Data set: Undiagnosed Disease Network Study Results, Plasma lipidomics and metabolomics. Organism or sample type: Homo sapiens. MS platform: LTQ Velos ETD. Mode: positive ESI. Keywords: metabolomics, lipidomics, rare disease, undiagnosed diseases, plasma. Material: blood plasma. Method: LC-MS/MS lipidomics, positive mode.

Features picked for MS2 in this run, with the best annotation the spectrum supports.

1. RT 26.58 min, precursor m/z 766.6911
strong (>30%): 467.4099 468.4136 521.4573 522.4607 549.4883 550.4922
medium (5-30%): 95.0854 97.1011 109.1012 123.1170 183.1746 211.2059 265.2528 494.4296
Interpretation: Lipid: TG 44:1 (C47H88O6, [M+NH4]+).
Peak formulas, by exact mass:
549.4883 C35H65O4+
521.4573 C33H61O4+
467.4099 C29H55O4+
265.2528 C18H33O+
211.2059 C14H27O+
183.1746 C12H23O+
123.1170 C9H15+
109.1012 C8H13+
97.1011 C7H13+
95.0854 C7H11+

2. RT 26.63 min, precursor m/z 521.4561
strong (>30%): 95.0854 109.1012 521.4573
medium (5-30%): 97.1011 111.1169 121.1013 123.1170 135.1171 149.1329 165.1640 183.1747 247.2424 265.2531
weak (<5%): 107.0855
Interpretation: The ion is C33H61O4+. Likely class: Glycerolipids. Confidence 1.00.
Peak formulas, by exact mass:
521.4573 C33H61O4+ (precursor)
265.2531 C18H33O+
247.2424 C18H31+
183.1747 C12H23O+
165.1640 C12H21+
149.1329 C11H17+
135.1171 C10H15+
123.1170 C9H15+
121.1013 C9H13+
111.1169 C8H15+
109.1012 C8H13+
107.0855 C8H11+
97.1011 C7H13+
95.0854 C7H11+

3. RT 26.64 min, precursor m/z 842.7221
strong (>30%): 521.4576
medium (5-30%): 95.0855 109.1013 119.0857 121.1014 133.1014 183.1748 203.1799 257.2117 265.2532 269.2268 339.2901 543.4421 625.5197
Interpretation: Lipid: TG 50:5 (C53H92O6, [M+NH4]+). Sum composition; the individual chains are not resolved.
Peak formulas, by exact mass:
625.5197 C41H69O4+
543.4421 C35H59O4+
521.4576 C33H61O4+
339.2901 C21H39O3+
269.2268 C20H29+
265.2532 C18H33O+
257.2117 C15H29O3+
203.1799 C15H23+
183.1748 C12H23O+
133.1014 C10H13+
121.1014 C9H13+
119.0857 C9H11+
109.1013 C8H13+
95.0855 C7H11+

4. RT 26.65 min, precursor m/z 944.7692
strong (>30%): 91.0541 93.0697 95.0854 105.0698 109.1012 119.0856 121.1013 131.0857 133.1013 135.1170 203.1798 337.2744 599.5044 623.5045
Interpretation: Level 3: TG 58:10 | C61H98O6 | [M+NH4]+.
Peak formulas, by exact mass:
623.5045 C41H67O4+
599.5044 C39H67O4+
337.2744 C21H37O3+
203.1798 C15H23+
135.1170 C10H15+
133.1013 C10H13+
131.0857 C10H11+
121.1013 C9H13+
119.0856 C9H11+
109.1012 C8H13+
105.0698 C8H9+
95.0854 C7H11+
93.0697 C7H9+
91.0541 C7H7+

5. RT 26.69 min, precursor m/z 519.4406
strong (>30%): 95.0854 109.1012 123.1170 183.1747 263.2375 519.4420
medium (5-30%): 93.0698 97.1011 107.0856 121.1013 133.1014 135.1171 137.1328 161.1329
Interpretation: The ion is C33H59O4+. Likely class: Glycerolipids. Confidence 0.94.
Peak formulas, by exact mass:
519.4420 C33H59O4+ (precursor)
263.2375 C18H31O+
183.1747 C12H23O+
161.1329 C12H17+
137.1328 C10H17+
135.1171 C10H15+
133.1014 C10H13+
123.1170 C9H15+
121.1013 C9H13+
109.1012 C8H13+
107.0856 C8H11+
97.1011 C7H13+
95.0854 C7H11+
93.0698 C7H9+

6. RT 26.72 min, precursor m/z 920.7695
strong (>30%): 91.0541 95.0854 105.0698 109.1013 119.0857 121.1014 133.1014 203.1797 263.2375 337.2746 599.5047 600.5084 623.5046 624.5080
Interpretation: [M+NH4]+ of TG 56:8, C59H98O6 (rule-based lipid annotation).
Peak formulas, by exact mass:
623.5046 C41H67O4+
600.5084 C39H68O4+•
599.5047 C39H67O4+
337.2746 C21H37O3+
263.2375 C18H31O+
203.1797 C15H23+
133.1014 C10H13+
121.1014 C9H13+
119.0857 C9H11+
109.1013 C8H13+
105.0698 C8H9+
95.0854 C7H11+
91.0541 C7H7+

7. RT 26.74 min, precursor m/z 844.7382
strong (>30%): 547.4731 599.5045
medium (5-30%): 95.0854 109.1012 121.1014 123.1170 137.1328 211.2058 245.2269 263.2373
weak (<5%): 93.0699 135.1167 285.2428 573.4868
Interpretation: triacylglycerol; TG 50:4; C53H94O6; [M+NH4]+.
Peak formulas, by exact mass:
599.5045 C39H67O4+
573.4868 C37H65O4+
547.4731 C35H63O4+
263.2373 C18H31O+
245.2269 C18H29+
211.2058 C14H27O+
137.1328 C10H17+
123.1170 C9H15+
121.1014 C9H13+
109.1012 C8H13+
95.0854 C7H11+

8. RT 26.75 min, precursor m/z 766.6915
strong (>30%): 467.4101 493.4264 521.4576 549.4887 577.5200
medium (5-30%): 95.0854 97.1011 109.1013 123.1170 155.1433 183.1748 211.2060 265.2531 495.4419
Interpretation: triacylglycerol; TG 44:1; C47H88O6; [M+NH4]+. Sum composition; the individual chains are not resolved.
Peak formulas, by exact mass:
577.5200 C37H69O4+
549.4887 C35H65O4+
521.4576 C33H61O4+
495.4419 C31H59O4+
493.4264 C31H57O4+
467.4101 C29H55O4+
265.2531 C18H33O+
211.2060 C14H27O+
183.1748 C12H23O+
155.1433 C10H19O+
123.1170 C9H15+
109.1013 C8H13+
97.1011 C7H13+
95.0854 C7H11+

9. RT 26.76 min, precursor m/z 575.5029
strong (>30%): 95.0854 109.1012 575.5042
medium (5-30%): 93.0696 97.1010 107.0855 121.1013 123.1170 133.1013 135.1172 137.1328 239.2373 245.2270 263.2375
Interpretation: Likely formula C37H68O5 ([M+H-H2O]+, ion C37H67O4+). Confidence 0.95.
Peak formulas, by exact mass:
575.5042 C37H67O4+ (precursor)
263.2375 C18H31O+
245.2270 C18H29+
239.2373 C16H31O+
137.1328 C10H17+
135.1172 C10H15+
133.1013 C10H13+
123.1170 C9H15+
121.1013 C9H13+
109.1012 C8H13+
107.0855 C8H11+
97.1010 C7H13+
95.0854 C7H11+
93.0696 C7H9+

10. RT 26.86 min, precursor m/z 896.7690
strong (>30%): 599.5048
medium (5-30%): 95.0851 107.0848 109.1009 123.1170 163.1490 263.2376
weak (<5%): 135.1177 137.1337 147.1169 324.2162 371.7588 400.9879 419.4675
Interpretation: triacylglycerol; TG 54:6; C57H98O6; [M+NH4]+. Only the total of carbons and double bonds is known.
Peak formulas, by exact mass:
599.5048 C39H67O4+
263.2376 C18H31O+
163.1490 C12H19+
147.1169 C11H15+
135.1177 C10H15+
123.1170 C9H15+
109.1009 C8H13+
107.0848 C8H11+
95.0851 C7H11+

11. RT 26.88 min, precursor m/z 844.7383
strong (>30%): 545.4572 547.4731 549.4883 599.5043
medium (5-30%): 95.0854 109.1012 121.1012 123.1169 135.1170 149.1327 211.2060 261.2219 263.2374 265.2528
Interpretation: triacylglycerol; TG 50:4; C53H94O6; [M+NH4]+.
Peak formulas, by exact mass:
599.5043 C39H67O4+
549.4883 C35H65O4+
547.4731 C35H63O4+
545.4572 C35H61O4+
265.2528 C18H33O+
263.2374 C18H31O+
261.2219 C18H29O+
211.2060 C14H27O+
149.1327 C11H17+
135.1170 C10H15+
123.1169 C9H15+
121.1012 C9H13+
109.1012 C8H13+
95.0854 C7H11+

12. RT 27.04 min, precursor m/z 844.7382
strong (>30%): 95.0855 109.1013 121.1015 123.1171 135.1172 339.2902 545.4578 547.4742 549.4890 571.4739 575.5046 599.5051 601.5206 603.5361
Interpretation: Level 3: TG 50:4 | C53H94O6 | [M+NH4]+. Sum composition; the individual chains are not resolved.
Peak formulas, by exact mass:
603.5361 C39H71O4+
601.5206 C39H69O4+
599.5051 C39H67O4+
575.5046 C37H67O4+
571.4739 C37H63O4+
549.4890 C35H65O4+
547.4742 C35H63O4+
545.4578 C35H61O4+
339.2902 C21H39O3+
135.1172 C10H15+
123.1171 C9H15+
121.1015 C9H13+
109.1013 C8H13+
95.0855 C7H11+

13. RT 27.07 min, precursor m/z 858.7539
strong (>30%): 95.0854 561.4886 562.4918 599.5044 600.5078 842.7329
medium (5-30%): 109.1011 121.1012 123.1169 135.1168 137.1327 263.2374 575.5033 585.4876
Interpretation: triacylglycerol; TG 51:4; C54H96O6; [M+NH4]+.
Peak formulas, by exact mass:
842.7329 C54H98O6+•
599.5044 C39H67O4+
585.4876 C38H65O4+
575.5033 C37H67O4+
561.4886 C36H65O4+
263.2374 C18H31O+
137.1327 C10H17+
135.1168 C10H15+
123.1169 C9H15+
121.1012 C9H13+
109.1011 C8H13+
95.0854 C7H11+

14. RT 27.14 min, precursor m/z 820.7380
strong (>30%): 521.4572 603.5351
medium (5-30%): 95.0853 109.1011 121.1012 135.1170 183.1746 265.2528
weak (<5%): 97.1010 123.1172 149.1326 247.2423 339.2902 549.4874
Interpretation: [M+NH4]+ of TG 48:2, C51H94O6 (rule-based lipid annotation).
Peak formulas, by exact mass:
603.5351 C39H71O4+
521.4572 C33H61O4+
265.2528 C18H33O+
247.2423 C18H31+
183.1746 C12H23O+
135.1170 C10H15+
121.1012 C9H13+
109.1011 C8H13+
95.0853 C7H11+

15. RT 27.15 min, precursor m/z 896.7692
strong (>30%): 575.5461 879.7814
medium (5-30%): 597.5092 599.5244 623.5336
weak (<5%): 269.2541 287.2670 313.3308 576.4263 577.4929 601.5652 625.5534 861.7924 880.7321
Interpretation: The ion is C57H102NO6+. Likely class: Glycerolipids. Confidence 0.94.
Peak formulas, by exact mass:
599.5244 C36H71O6+
597.5092 C36H69O6+
575.5461 C41H69N+•

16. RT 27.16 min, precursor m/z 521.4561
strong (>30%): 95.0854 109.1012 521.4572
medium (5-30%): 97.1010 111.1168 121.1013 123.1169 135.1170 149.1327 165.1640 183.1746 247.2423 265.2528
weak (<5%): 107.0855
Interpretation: The ion is C33H61O4+. Confidence 1.00.
Peak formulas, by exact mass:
521.4572 C33H61O4+ (precursor)
265.2528 C18H33O+
247.2423 C18H31+
183.1746 C12H23O+
165.1640 C12H21+
149.1327 C11H17+
135.1170 C10H15+
123.1169 C9H15+
121.1013 C9H13+
111.1168 C8H15+
109.1012 C8H13+
107.0855 C8H11+
97.1010 C7H13+
95.0854 C7H11+

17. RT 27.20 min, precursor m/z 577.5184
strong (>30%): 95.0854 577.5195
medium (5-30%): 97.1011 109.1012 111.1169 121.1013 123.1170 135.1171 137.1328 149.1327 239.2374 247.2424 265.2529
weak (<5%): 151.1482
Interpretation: The ion is C37H69O4+. Likely class: Glycerolipids. Confidence 1.00.
Peak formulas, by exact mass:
577.5195 C37H69O4+ (precursor)
265.2529 C18H33O+
247.2424 C18H31+
239.2374 C16H31O+
151.1482 C11H19+
149.1327 C11H17+
137.1328 C10H17+
135.1171 C10H15+
123.1170 C9H15+
121.1013 C9H13+
111.1169 C8H15+
109.1012 C8H13+
97.1011 C7H13+
95.0854 C7H11+

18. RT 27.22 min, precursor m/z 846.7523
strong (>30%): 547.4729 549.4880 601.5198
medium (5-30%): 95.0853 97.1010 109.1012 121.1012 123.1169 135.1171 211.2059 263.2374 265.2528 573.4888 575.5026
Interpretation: triacylglycerol; TG 50:3; C53H96O6; [M+NH4]+.
Peak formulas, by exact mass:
601.5198 C39H69O4+
575.5026 C37H67O4+
573.4888 C37H65O4+
549.4880 C35H65O4+
547.4729 C35H63O4+
265.2528 C18H33O+
263.2374 C18H31O+
211.2059 C14H27O+
135.1171 C10H15+
123.1169 C9H15+
121.1012 C9H13+
109.1012 C8H13+
97.1010 C7H13+
95.0853 C7H11+

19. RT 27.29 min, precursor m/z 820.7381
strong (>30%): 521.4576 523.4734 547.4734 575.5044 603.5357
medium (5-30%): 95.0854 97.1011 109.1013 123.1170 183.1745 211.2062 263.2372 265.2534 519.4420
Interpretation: Level 3: TG 48:2 | C51H94O6 | [M+NH4]+.
Peak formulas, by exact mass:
603.5357 C39H71O4+
575.5044 C37H67O4+
547.4734 C35H63O4+
523.4734 C33H63O4+
521.4576 C33H61O4+
519.4420 C33H59O4+
265.2534 C18H33O+
263.2372 C18H31O+
211.2062 C14H27O+
183.1745 C12H23O+
123.1170 C9H15+
109.1013 C8H13+
97.1011 C7H13+
95.0854 C7H11+

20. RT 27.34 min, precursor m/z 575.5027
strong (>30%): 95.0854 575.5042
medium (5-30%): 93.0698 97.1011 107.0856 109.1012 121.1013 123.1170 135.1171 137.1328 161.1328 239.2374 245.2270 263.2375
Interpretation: Likely formula C37H68O5 ([M+H-H2O]+, ion C37H67O4+). Likely class: Glycerolipids. Confidence 0.95.
Peak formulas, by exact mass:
575.5042 C37H67O4+ (precursor)
263.2375 C18H31O+
245.2270 C18H29+
239.2374 C16H31O+
161.1328 C12H17+
137.1328 C10H17+
135.1171 C10H15+
123.1170 C9H15+
121.1013 C9H13+
109.1012 C8H13+
107.0856 C8H11+
97.1011 C7H13+
95.0854 C7H11+
93.0698 C7H9+

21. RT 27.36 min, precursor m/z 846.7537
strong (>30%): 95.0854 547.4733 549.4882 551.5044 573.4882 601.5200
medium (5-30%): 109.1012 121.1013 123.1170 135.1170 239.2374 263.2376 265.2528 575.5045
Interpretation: Level 3: TG 50:3 | C53H96O6 | [M+NH4]+.
Peak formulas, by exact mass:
601.5200 C39H69O4+
575.5045 C37H67O4+
573.4882 C37H65O4+
551.5044 C35H67O4+
549.4882 C35H65O4+
547.4733 C35H63O4+
265.2528 C18H33O+
263.2376 C18H31O+
239.2374 C16H31O+
135.1170 C10H15+
123.1170 C9H15+
121.1013 C9H13+
109.1012 C8H13+
95.0854 C7H11+

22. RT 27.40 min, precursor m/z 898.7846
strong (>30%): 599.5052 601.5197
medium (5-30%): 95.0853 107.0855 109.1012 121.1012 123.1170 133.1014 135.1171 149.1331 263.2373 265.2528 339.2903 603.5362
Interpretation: Lipid: TG 54:5 (C57H100O6, [M+NH4]+).
Peak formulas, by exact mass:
603.5362 C39H71O4+
601.5197 C39H69O4+
599.5052 C39H67O4+
339.2903 C21H39O3+
265.2528 C18H33O+
263.2373 C18H31O+
149.1331 C11H17+
135.1171 C10H15+
133.1014 C10H13+
123.1170 C9H15+
121.1012 C9H13+
109.1012 C8H13+
107.0855 C8H11+
95.0853 C7H11+

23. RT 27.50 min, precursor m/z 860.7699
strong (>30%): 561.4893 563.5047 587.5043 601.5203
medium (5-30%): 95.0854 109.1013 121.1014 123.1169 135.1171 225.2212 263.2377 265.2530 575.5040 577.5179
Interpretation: [M+NH4]+ of TG 51:3, C54H98O6 (rule-based lipid annotation). Only the total of carbons and double bonds is known.
Peak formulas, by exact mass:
601.5203 C39H69O4+
587.5043 C38H67O4+
577.5179 C37H69O4+
575.5040 C37H67O4+
563.5047 C36H67O4+
561.4893 C36H65O4+
265.2530 C18H33O+
263.2377 C18H31O+
225.2212 C15H29O+
135.1171 C10H15+
123.1169 C9H15+
121.1014 C9H13+
109.1013 C8H13+
95.0854 C7H11+

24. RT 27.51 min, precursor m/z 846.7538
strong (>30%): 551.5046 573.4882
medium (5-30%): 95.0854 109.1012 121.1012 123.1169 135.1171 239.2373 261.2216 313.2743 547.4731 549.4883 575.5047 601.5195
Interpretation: Lipid: TG 50:3 (C53H96O6, [M+NH4]+).
Peak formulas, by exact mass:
601.5195 C39H69O4+
575.5047 C37H67O4+
573.4882 C37H65O4+
551.5046 C35H67O4+
549.4883 C35H65O4+
547.4731 C35H63O4+
313.2743 C19H37O3+
261.2216 C18H29O+
239.2373 C16H31O+
135.1171 C10H15+
123.1169 C9H15+
121.1012 C9H13+
109.1012 C8H13+
95.0854 C7H11+

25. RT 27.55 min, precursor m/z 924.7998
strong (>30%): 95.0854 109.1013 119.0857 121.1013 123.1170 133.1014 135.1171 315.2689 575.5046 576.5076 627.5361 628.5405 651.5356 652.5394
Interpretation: Lipid: TG 56:6 (C59H102O6, [M+NH4]+).
Peak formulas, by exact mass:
652.5394 C43H72O4+•
651.5356 C43H71O4+
628.5405 C41H72O4+•
627.5361 C41H71O4+
575.5046 C37H67O4+
315.2689 C22H35O+
135.1171 C10H15+
133.1014 C10H13+
123.1170 C9H15+
121.1013 C9H13+
119.0857 C9H11+
109.1013 C8H13+
95.0854 C7H11+

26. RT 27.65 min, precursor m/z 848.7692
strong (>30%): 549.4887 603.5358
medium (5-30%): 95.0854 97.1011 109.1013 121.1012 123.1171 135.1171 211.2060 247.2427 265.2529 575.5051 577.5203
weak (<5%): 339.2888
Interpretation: Level 3: TG 50:2 | C53H98O6 | [M+NH4]+.
Peak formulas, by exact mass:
603.5358 C39H71O4+
577.5203 C37H69O4+
575.5051 C37H67O4+
549.4887 C35H65O4+
265.2529 C18H33O+
247.2427 C18H31+
211.2060 C14H27O+
135.1171 C10H15+
123.1171 C9H15+
121.1012 C9H13+
109.1013 C8H13+
97.1011 C7H13+
95.0854 C7H11+

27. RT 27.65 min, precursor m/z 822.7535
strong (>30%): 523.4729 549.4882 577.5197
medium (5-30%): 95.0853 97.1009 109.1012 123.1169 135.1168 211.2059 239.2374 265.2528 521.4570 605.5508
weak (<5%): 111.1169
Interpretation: [M+NH4]+ of TG 48:1, C51H96O6 (rule-based lipid annotation).
Peak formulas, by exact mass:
605.5508 C39H73O4+
577.5197 C37H69O4+
549.4882 C35H65O4+
523.4729 C33H63O4+
521.4570 C33H61O4+
265.2528 C18H33O+
239.2374 C16H31O+
211.2059 C14H27O+
135.1168 C10H15+
123.1169 C9H15+
111.1169 C8H15+
109.1012 C8H13+
97.1009 C7H13+
95.0853 C7H11+

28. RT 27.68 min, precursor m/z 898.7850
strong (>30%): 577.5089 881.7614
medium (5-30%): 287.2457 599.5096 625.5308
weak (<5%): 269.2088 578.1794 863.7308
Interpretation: The ion is C57H104NO6+. Likely class: Glycerolipids. Confidence 1.00.
Peak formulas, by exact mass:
881.7614 C57H101O6+ loss of NH3
577.5089 C36H67NO4+•

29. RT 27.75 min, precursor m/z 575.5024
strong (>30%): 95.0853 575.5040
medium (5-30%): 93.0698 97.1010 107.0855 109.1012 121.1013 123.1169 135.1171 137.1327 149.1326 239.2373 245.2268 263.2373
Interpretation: Likely formula C37H68O5 ([M+H-H2O]+, ion C37H67O4+). Likely class: Glycerolipids. Confidence 0.95.
Peak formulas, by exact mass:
575.5040 C37H67O4+ (precursor)
263.2373 C18H31O+
245.2268 C18H29+
239.2373 C16H31O+
149.1326 C11H17+
137.1327 C10H17+
135.1171 C10H15+
123.1169 C9H15+
121.1013 C9H13+
109.1012 C8H13+
107.0855 C8H11+
97.1010 C7H13+
95.0853 C7H11+
93.0698 C7H9+

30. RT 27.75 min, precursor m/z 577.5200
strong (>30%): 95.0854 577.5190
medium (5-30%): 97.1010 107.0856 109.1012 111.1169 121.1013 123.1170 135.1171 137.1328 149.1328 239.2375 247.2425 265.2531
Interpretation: The ion is C37H69O4+. Likely class: Glycerolipids. Confidence 1.00.
Peak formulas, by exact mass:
577.5190 C37H69O4+ (precursor)
265.2531 C18H33O+
247.2425 C18H31+
239.2375 C16H31O+
149.1328 C11H17+
137.1328 C10H17+
135.1171 C10H15+
123.1170 C9H15+
121.1013 C9H13+
111.1169 C8H15+
109.1012 C8H13+
107.0856 C8H11+
97.1010 C7H13+
95.0854 C7H11+

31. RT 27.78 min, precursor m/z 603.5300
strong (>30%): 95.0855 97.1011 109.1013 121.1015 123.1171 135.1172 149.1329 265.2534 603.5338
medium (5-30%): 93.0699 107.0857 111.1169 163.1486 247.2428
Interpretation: Likely formula C39H72O5 ([M+H-H2O]+, ion C39H71O4+). Likely class: Glycerolipids. Confidence 0.94.
Peak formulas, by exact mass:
603.5338 C39H71O4+ (precursor)
265.2534 C18H33O+
247.2428 C18H31+
163.1486 C12H19+
149.1329 C11H17+
135.1172 C10H15+
123.1171 C9H15+
121.1015 C9H13+
111.1169 C8H15+
109.1013 C8H13+
107.0857 C8H11+
97.1011 C7H13+
95.0855 C7H11+
93.0699 C7H9+

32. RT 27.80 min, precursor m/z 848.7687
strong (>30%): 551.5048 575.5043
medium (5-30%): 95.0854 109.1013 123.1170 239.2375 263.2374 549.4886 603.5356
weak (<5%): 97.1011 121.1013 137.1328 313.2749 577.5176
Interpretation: [M+NH4]+ of TG 50:2, C53H98O6 (rule-based lipid annotation).
Peak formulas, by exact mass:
603.5356 C39H71O4+
577.5176 C37H69O4+
575.5043 C37H67O4+
551.5048 C35H67O4+
549.4886 C35H65O4+
313.2749 C19H37O3+
263.2374 C18H31O+
239.2375 C16H31O+
137.1328 C10H17+
123.1170 C9H15+
109.1013 C8H13+
97.1011 C7H13+
95.0854 C7H11+

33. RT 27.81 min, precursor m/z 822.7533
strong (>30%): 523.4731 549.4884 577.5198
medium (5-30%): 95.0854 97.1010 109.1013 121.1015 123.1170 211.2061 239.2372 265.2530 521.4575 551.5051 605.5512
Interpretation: Level 3: TG 48:1 | C51H96O6 | [M+NH4]+. Only the total of carbons and double bonds is known.
Peak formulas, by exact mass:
605.5512 C39H73O4+
577.5198 C37H69O4+
551.5051 C35H67O4+
549.4884 C35H65O4+
523.4731 C33H63O4+
521.4575 C33H61O4+
265.2530 C18H33O+
239.2372 C16H31O+
211.2061 C14H27O+
123.1170 C9H15+
121.1015 C9H13+
109.1013 C8H13+
97.1010 C7H13+
95.0854 C7H11+
